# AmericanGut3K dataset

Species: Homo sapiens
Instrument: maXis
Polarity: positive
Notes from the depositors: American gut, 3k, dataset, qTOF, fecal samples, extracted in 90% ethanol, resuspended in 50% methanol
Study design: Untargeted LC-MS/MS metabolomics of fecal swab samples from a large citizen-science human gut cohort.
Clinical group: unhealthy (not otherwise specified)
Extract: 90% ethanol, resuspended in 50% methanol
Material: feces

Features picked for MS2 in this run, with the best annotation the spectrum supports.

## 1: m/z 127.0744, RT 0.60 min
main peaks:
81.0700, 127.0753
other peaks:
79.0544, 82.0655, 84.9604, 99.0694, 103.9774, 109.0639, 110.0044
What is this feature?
Ion formula C7H11O2+; adduct and structure open.

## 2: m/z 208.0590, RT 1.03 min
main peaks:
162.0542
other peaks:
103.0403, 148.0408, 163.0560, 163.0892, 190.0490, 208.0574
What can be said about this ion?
Likely formula C10H9NO4 ([M+H]+, ion C10H10NO4+).
Ranked candidates for C10H9NO4 [M+H]+: 2-(6-hydroxy-2-oxo-1,3-dihydroindol-3-yl)acetic acid, O=C(O)CC1C(=O)Nc2cc(O)ccc21: 0.08 | 2-(7-hydroxy-2-oxo-1,3-dihydroindol-3-yl)acetic acid, O=C(O)CC1C(=O)Nc2c(O)cccc21: 0.07 | 2-(5-hydroxy-2-oxo-1,3-dihydroindol-3-yl)acetic acid, O=C(O)CC1C(=O)Nc2ccc(O)cc21 (in silico): 0.05 | other: 0.80

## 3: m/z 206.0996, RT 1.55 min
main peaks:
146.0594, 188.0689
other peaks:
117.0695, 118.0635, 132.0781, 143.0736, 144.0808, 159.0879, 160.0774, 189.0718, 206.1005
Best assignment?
No annotation.

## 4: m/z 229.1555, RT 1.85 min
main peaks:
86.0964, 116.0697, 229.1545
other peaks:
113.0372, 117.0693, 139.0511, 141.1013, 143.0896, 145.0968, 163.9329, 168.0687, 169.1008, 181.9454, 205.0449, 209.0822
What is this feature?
Main product ions: 117.0693 C9H9+, 116.0697 C5H10NO2+, 86.0964 C5H12N+. Likely formula C11H20N2O3 ([M+H]+, ion C11H21N2O3+).

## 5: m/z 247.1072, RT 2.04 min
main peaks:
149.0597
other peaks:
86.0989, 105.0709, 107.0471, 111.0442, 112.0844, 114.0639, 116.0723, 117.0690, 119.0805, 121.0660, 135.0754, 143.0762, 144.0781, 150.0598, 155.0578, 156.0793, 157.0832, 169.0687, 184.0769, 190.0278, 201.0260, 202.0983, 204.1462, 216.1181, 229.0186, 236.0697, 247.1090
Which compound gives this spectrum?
Likely formula C13H14N2O3 ([M+H]+, ion C13H15N2O3+).

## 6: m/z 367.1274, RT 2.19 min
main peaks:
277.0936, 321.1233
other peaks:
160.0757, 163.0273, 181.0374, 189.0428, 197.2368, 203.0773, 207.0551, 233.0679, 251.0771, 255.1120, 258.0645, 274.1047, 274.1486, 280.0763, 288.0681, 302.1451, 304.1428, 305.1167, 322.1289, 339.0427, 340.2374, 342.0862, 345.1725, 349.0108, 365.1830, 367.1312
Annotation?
Likely formula C20H18N2O5 ([M+H]+, ion C20H19N2O5+).

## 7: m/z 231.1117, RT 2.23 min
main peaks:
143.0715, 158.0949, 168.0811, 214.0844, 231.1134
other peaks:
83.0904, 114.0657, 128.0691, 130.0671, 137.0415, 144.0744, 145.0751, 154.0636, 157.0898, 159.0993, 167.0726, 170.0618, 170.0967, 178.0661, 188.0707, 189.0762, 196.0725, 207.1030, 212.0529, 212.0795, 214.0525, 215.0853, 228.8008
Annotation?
[M+H]+ of C13H14N2O2. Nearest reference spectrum Tetrahydroharman-3-carboxylic acid, c1cccc2[nH]c3c(c12)CC(C(=O)O)NC3C; the fit is partial, so an isomer is as likely.

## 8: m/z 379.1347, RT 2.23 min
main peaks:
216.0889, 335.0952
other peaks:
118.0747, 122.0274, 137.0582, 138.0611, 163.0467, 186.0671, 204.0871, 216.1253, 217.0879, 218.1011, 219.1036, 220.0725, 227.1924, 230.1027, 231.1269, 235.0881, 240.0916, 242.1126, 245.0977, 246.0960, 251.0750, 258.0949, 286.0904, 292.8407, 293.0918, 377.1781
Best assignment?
No confident match or formula.

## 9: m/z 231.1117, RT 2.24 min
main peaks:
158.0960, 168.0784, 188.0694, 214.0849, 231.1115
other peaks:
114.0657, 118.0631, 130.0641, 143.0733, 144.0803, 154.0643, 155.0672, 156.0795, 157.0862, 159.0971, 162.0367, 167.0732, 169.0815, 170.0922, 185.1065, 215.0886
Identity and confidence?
Fragment formulas: 214.0849 C13H12NO2+, 188.0694 C11H10NO2+, 158.0960 C11H12N+, 130.0641 C9H8N+. Level 3: C13H14N2O2 | [M+H]+ | Tetrahydroharman-3-carboxylic acid or isomer | CC1NC(C(=O)O)Cc2c1[nH]c1ccccc21

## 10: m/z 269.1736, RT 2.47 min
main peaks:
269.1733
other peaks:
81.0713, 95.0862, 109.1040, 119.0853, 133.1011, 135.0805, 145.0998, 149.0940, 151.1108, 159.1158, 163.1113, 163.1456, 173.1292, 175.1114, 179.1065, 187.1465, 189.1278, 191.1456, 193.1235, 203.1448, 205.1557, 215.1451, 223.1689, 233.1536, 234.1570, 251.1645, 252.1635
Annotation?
Ion formula C15H25O4+; adduct and structure open.

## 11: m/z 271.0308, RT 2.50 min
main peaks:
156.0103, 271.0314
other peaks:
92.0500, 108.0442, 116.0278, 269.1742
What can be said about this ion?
C9H10N4O2S2, [M+H]+: sulfamethizole or an isomer (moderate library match). c1cc(S(=O)(=O)Nc2nnc(C)s2)ccc1N

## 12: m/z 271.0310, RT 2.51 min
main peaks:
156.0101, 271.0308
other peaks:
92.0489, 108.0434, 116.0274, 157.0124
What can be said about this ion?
Fragments: 156.0101 C6H6NO2S+, 116.0274 C3H6N3S+, 108.0434 C6H6NO+, 92.0489 C6H6N+. [M+H]+ of sulfamethizole (C9H10N4O2S2); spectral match. Cc1nnc(NS(=O)(=O)c2ccc(N)cc2)s1 Regioisomers cannot be ruled out by MS2.

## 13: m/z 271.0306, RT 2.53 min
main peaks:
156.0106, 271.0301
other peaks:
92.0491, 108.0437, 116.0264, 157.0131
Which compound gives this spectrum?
Putatively sulfamethizole (C9H10N4O2S2, [M+H]+): Cc1nnc(NS(=O)(=O)c2ccc(N)cc2)s1 No standard was run, so an isomer is possible.

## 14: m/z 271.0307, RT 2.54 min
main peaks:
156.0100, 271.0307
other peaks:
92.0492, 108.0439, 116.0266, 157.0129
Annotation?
Fragments: 156.0100 C6H6NO2S+, 108.0439 C6H6NO+. sulfamethizole, C9H10N4O2S2, [M+H]+, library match (level 2). SMILES Cc1nnc(NS(=O)(=O)c2ccc(N)cc2)s1

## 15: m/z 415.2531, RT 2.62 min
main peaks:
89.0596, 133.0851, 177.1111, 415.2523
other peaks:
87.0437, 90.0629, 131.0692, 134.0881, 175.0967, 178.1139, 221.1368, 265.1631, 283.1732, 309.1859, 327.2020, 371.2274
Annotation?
[M+H]+ of Nonaethylene glycol (C18H38O10); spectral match. OCCOCCOCCOCCOCCOCCOCCOCCOCCO

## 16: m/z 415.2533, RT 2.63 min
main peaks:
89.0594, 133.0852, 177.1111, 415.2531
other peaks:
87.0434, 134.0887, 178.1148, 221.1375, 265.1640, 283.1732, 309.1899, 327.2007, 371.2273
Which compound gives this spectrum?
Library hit: Nonaethylene glycol; C18H38O10; [M+H]+; OCCOCCOCCOCCOCCOCCOCCOCCOCCO.

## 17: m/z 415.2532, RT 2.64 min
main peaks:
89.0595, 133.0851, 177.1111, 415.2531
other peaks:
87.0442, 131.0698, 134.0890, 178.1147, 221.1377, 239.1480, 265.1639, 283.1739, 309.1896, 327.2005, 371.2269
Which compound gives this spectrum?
Level 2: Nonaethylene glycol | C18H38O10 | [M+H]+ | OCCOCCOCCOCCOCCOCCOCCOCCOCCO

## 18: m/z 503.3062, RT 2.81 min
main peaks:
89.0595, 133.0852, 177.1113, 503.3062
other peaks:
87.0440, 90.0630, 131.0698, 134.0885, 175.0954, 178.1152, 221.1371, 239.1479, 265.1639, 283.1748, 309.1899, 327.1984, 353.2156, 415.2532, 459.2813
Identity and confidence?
C22H46O12, seen as [M+H]+. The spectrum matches undecaethylene glycol, OCCOCCOCCOCCOCCOCCOCCOCCOCCOCCOCCO (MSI level 2).

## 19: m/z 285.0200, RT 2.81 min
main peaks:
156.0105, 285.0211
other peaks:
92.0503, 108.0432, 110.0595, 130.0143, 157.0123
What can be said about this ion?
Level 2: Sulfachloropyridazine | C10H9ClN4O2S | [M+H]+ | Nc1ccc(S(=O)(=O)Nc2ccc(Cl)nn2)cc1 The isomer Sulfaclozine (Nc1ccc(S(=O)(=O)Nc2cncc(Cl)n2)cc1) fits about as well.

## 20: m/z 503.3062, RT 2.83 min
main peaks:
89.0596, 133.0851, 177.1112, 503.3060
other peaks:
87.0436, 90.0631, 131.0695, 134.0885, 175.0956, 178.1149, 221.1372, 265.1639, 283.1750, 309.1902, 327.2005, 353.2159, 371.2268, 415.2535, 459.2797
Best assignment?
Level 2: undecaethylene glycol | C22H46O12 | [M+H]+ | OCCOCCOCCOCCOCCOCCOCCOCCOCCOCCOCCO

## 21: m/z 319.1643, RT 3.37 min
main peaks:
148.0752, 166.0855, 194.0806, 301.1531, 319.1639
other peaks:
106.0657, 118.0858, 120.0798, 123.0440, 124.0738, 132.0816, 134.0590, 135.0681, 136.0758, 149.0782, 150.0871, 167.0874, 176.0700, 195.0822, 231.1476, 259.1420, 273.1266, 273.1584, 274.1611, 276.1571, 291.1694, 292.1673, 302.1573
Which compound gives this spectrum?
Assigned ions: 301.1531 C17H21N2O3+, 194.0806 C10H12NO3+, 166.0855 C9H12NO2+, 148.0752 C9H10NO+. Likely formula C17H22N2O4 ([M+H]+, ion C17H23N2O4+).

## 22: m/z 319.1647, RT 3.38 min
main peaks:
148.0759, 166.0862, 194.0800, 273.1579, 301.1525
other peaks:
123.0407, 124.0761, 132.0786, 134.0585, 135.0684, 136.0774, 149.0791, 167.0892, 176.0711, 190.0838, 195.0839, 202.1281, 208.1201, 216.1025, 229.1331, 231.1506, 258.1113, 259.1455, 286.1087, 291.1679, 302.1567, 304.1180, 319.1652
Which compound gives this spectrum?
Likely formula C17H22N2O4 ([M+H]+, ion C17H23N2O4+).
